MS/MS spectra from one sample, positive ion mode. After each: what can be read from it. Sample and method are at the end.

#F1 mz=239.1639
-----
179.1430	9999 = C12H19O+ loss of C2H4O2
239.1638	2785 = precursor
193.1587	1131 = C13H21O+ loss of CH2O2
180.1463	590
123.0801	589 = C8H11O+ loss of C6H12O2
-----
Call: The ion is C14H23O3+. Retention time: 376 s.

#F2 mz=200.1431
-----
200.1431	9999 = precursor
74.0967	6913 = C4H12N+ loss of C10H6
117.9596	4831
172.1119	3935 = C12H14N+ loss of C2H4
135.9699	2978
100.0757	875
76.9281	845
131.9745	557
153.1646	440
87.1093	420
58.0698	366
-----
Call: The ion is C14H18N+. Another ion of the same compound would help confirm this. Retention time: 338 s.

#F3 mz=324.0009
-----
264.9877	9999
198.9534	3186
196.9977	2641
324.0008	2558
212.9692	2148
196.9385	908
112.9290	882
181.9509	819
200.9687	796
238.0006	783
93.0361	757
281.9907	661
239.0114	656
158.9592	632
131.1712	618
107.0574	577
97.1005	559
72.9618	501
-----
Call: No confident match or formula. Retention time: 438 s.

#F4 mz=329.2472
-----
329.2475	9999 = precursor
81.0700	1478 = C6H9+
135.1163	1402 = C10H15+ loss of C12H18O2
95.0853	1379 = C7H11+
93.0698	1360 = C7H9+
133.1011	1348 = C10H13+ loss of C12H20O2
121.1010	1327 = C9H13+
147.1171	1276 = C11H15+ loss of C11H18O2
91.0543	1208 = C7H7+
175.1481	1201 = C13H19+ loss of C9H14O2
201.1642	1045 = C15H21+ loss of C7H12O2
131.0860	883 = C10H11+ loss of C12H22O2
187.1485	845 = C14H19+ loss of C8H14O2
105.0699	843 = C8H9+
119.0853	826 = C9H11+
233.1530	817 = C15H21O2+ loss of C7H12
107.0854	810 = C8H11+
145.1006	807 = C11H13+ loss of C11H20O2
-----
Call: The ion is C22H33O2+. Retention time: 465 s.

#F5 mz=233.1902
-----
233.1900	9999 = precursor
121.1010	3852 = C9H13+ loss of C7H12O
135.1164	2075 = C10H15+ loss of C6H10O
95.0857	1869 = C7H11+ loss of C9H14O
67.0545	1067 = C5H7+ loss of C11H18O
81.0700	921 = C6H9+ loss of C10H16O
93.0699	863 = C7H9+ loss of C9H16O
107.0853	835 = C8H11+ loss of C8H14O
168.9455	629
57.0703	614 = C4H9+ loss of C12H16O
149.1321	548 = C11H17+ loss of C5H8O
79.0543	537 = C6H7+ loss of C10H18O
169.9486	532
197.1168	435
55.0549	425 = C4H7+ loss of C12H18O
-----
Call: The ion is C16H25O+. Retention time: 418 s.
Chance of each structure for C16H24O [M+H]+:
- 0.07 1-(2,6,6-Trimethyl-2-cyclohexen-1-yl)-1,6-heptadien-3-one, C=CCCC(=O)C=CC1C(C)=CCCC1(C)C
- 0.05 2,6-ditert-butyl-4-ethenylphenol, C=Cc1cc(C(C)(C)C)c(O)c(C(C)(C)C)c1
- 0.88 not listed

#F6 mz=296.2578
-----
279.2314	9999 = C18H31O2+ loss of NH3
81.0700	9438 = C6H9+
95.0855	7577 = C7H11+
153.1273	7538 = C10H17O+ loss of C8H17NO
141.1272	7402 = C9H17O+ loss of C9H17NO
69.0701	7187 = C5H9+
71.0858	6957 = C5H11+
67.0545	6298 = C5H7+
57.0703	6284 = C4H9+
121.1011	6259 = C9H13+ loss of C9H21NO2
93.0699	4768 = C7H9+
109.1011	4572 = C8H13+ loss of C10H21NO2
135.1167	4328 = C10H15+ loss of C8H19NO2
107.0854	4301 = C8H11+ loss of C10H23NO2
83.0856	3647 = C6H11+
123.1167	3283 = C9H15+ loss of C9H19NO2
261.2212	3269 = C18H29O+ loss of H2O + NH3
296.2586	3105 = precursor
-----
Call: The ion is C18H34NO2+. Retention time: 378 s.

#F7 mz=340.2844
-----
340.2844	9999 = precursor
60.0448	3869 = C2H6NO+
298.2736	2386 = C18H36NO2+ loss of C2H2O
69.0702	1786 = C5H9+
83.0856	1705 = C6H11+
280.2626	1474 = C18H34NO+ loss of C2H4O2
97.1011	1319 = C7H13+
95.0853	1082 = C7H11+
81.0701	1031 = C6H9+
100.1120	495 = C6H14N+
149.1326	480 = C11H17+ loss of C9H21NO3
55.0548	393 = C4H7+
67.0544	380 = C5H7+
196.1702	372 = C12H22NO+ loss of C8H16O2
133.1007	349 = C10H13+
322.2741	323 = C20H36NO2+ loss of H2O
226.0398	309
147.1183	294
-----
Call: The ion is C20H38NO3+. Retention time: 430 s.

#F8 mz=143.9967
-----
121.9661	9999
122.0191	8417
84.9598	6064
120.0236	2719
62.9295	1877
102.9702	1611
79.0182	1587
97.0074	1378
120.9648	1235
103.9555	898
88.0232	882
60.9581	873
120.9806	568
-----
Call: Unknown. Retention time: 299 s.

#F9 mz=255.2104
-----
255.2106	9999 = precursor
199.1485	1302 = C15H19+ loss of C4H8
161.1320	1145 = C12H17+ loss of C7H10
159.1171	1121 = C12H15+ loss of C7H12
95.0854	970 = C7H11+ loss of C12H16
81.0700	945 = C6H9+ loss of C13H18
109.1011	924 = C8H13+ loss of C11H14
173.1317	777 = C13H17+ loss of C6H10
250.9365	728
185.1312	698
121.1009	695 = C9H13+ loss of C10H14
69.0701	604 = C5H9+ loss of C14H18
101.1097	574
171.1170	547 = C13H15+ loss of C6H12
66.0137	545
119.0856	529 = C9H11+ loss of C10H16
-----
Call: The ion is C19H27+. Retention time: 332 s.

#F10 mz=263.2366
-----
263.2367	9999 = precursor
95.0854	7621 = C7H11+ loss of C11H20O
81.0700	7299 = C6H9+ loss of C12H22O
109.1011	5087 = C8H13+ loss of C10H18O
67.0545	4306 = C5H7+ loss of C13H24O
245.2264	3545 = C18H29+ loss of H2O
121.1010	2441 = C9H13+ loss of C9H18O
93.0699	2018 = C7H9+ loss of C11H22O
133.1011	2018 = C10H13+ loss of C8H18O
161.1323	1960 = C12H17+ loss of C6H14O
123.1167	1755 = C9H15+ loss of C9H16O
147.1163	1578 = C11H15+ loss of C7H16O
107.0855	1492 = C8H11+ loss of C10H20O
57.0703	1378 = C4H9+
119.0852	1310 = C9H11+ loss of C9H20O
163.1482	1260 = C12H19+ loss of C6H12O
83.0856	1213 = C6H11+ loss of C12H20O
135.1167	1211 = C10H15+ loss of C8H16O
-----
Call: The ion is C18H31O+. Class: Fatty Acyls. Retention time: 354 s.

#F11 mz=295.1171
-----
133.0647	9999 = C9H9O+ loss of C6H10O5
277.2153	1474
97.0283	763 = C5H5O2+ loss of C10H14O4
194.0919	759
219.0714	743
67.0545	687 = C5H7+
148.9384	673
-----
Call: The ion is C15H19O6+. Retention time: 336 s.

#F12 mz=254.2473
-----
254.2475	9999 = precursor
212.2372	6093 = C14H30N+ loss of C2H2O
117.9594	4199
69.0702	3833 = C5H9+ loss of C11H23NO
83.0856	3039 = C6H11+ loss of C10H21NO
60.0448	2262 = C2H6NO+ loss of C14H26
220.8839	2085
97.1011	1875 = C7H13+ loss of C9H19NO
57.0702	1664 = C4H9+ loss of C12H23NO
135.9703	1566
111.1169	1269 = C8H15+ loss of C8H17NO
55.0547	1147 = C4H7+ loss of C12H25NO
231.9007	833
71.0857	673 = C5H11+ loss of C11H21NO
230.8915	667
231.9521	652
208.8831	645
125.1325	540 = C9H17+ loss of C7H15NO
-----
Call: The ion is C16H32NO+. Retention time: 710 s.
Chance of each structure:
- 0.30 N-(3-hydroxytetradecan-2-yl)acetamide, CCCCCCCCCCCC(O)C(C)NC(C)=O as [M+H-H2O]+
- 0.09 N-[(Z)-tetradec-9-enyl]acetamide, CCCCC=CCCCCCCCCNC(C)=O as [M+H]+
- 0.61 not listed

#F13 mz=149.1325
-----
149.1325	9999 = precursor
107.0853	5510 = C8H11+ loss of C3H6
93.0699	5147 = C7H9+ loss of C4H8
121.0283	4161
121.1012	3263 = C9H13+ loss of C2H4
81.0700	2438 = C6H9+ loss of C5H8
79.0544	893 = C6H7+ loss of C5H10
90.9033	892
67.0545	775 = C5H7+ loss of C6H10
69.0700	570 = C5H9+ loss of C6H8
91.0539	501 = C7H7+ loss of C4H10
107.9502	485
65.0387	453 = C5H5+ loss of C6H12
122.0187	413
-----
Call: The ion is C11H17+. Retention time: 272 s.

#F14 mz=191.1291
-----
191.1295	9999 = precursor
133.0761	1559 = C8H9N2+ loss of C2H6N2
148.0866	1244 = C8H10N3+ loss of C2H5N
150.1024	1177 = C8H12N3+ loss of C2H3N
149.0826	1167 = C7H9N4+ loss of C3H6
107.0602	701 = C6H7N2+ loss of C4H8N2
174.1027	673 = C10H12N3+ loss of NH3
150.0766	417
108.0556	323 = C5H6N3+ loss of C5H9N
133.0651	296
149.0713	281
124.0872	240 = C6H10N3+ loss of C4H5N
109.0759	237 = C6H9N2+ loss of C4H6N2
174.0657	236
150.0660	225
173.0827	215
163.0976	202 = C8H11N4+ loss of C2H4
173.1071	190
-----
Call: The ion is C10H15N4+. Retention time: 708 s.

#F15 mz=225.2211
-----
225.2209	9999 = precursor
71.0494	5239 = C4H7O+ loss of C11H22
95.0855	4030 = C7H11+ loss of C8H18O
57.0704	3415 = C4H9+ loss of C11H20O
109.1011	2049 = C8H13+ loss of C7H16O
71.0857	1877 = C5H11+ loss of C10H18O
81.0699	1870 = C6H9+ loss of C9H20O
83.0857	1539 = C6H11+ loss of C9H18O
69.0701	836 = C5H9+ loss of C10H20O
67.0545	725 = C5H7+ loss of C10H22O
55.0546	603 = C4H7+ loss of C11H22O
156.9752	572
97.1014	550 = C7H13+ loss of C8H16O
85.1011	432 = C6H13+ loss of C9H16O
221.8183	407
215.1449	399
168.0151	372
60.0060	339
-----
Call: The ion is C15H29O+. Retention time: 416 s.
Chance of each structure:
- 0.08 pentadec-2-en-4-one, CC=CC(=O)CCCCCCCCCCC as [M+H]+
- 0.04 2-hydroxypentadecan-4-one, CCCCCCCCCCCC(=O)CC(C)O as [M+H-H2O]+
- 0.03 1-hydroxypentadecan-4-one, CCCCCCCCCCCC(=O)CCCO as [M+H-H2O]+
- 0.03 pentadec-3-en-2-one, CCCCCCCCCCCC=CC(C)=O as [M+H]+
- 0.82 not listed

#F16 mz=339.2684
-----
339.2690	9999 = precursor
321.2575	5932 = C24H33+ loss of H2O
227.1789	636 = C17H23+ loss of C7H12O
242.7331	545
121.1007	489 = C9H13+
131.0860	476 = C10H11+
149.8813	468
73.9108	450
133.1010	449 = C10H13+
62.0358	409
168.1377	407
-----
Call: The ion is C24H35O+. Retention time: 306 s.

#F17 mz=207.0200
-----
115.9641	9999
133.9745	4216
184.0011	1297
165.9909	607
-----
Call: Unassigned. Retention time: 624 s.

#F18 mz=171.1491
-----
171.1489	9999 = precursor
89.0710	9745 = C3H9N2O+ loss of C6H10
72.0446	5976 = C3H6NO+ loss of C6H13N
72.9373	1383
83.0855	799 = C6H11+ loss of C3H8N2O
147.9690	743
-----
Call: C9H19N2O+; most likely C9H18N2O as [M+H]+. No structure assigned. Retention time: 704 s.
Chance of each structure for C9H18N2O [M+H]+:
- 0.35 3-Cyclohexyl-1,1-dimethylurea, CN(C)C(=O)NC1CCCCC1
- 0.65 not listed

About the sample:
Sample origin: Rattus norvegicus
Mass spectrometer: Q Exactive
Preparation in this study: Plasma extracted with methanol-water (4:1); reverse-phase C18 LC-MS/MS, positive electrospray, Q Exactive.
Extract: methanol-water (4:1)
Strain: Sprague-Dawley
Time: day 60
Latitude and longitude as deposited: 40.10 N, 102.50 W
Method: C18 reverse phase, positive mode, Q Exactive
Treatment: control diet
Material: blood plasma
Light cycle: circadian disruption
Data set: ONR Primary - Rat - plasma
Repository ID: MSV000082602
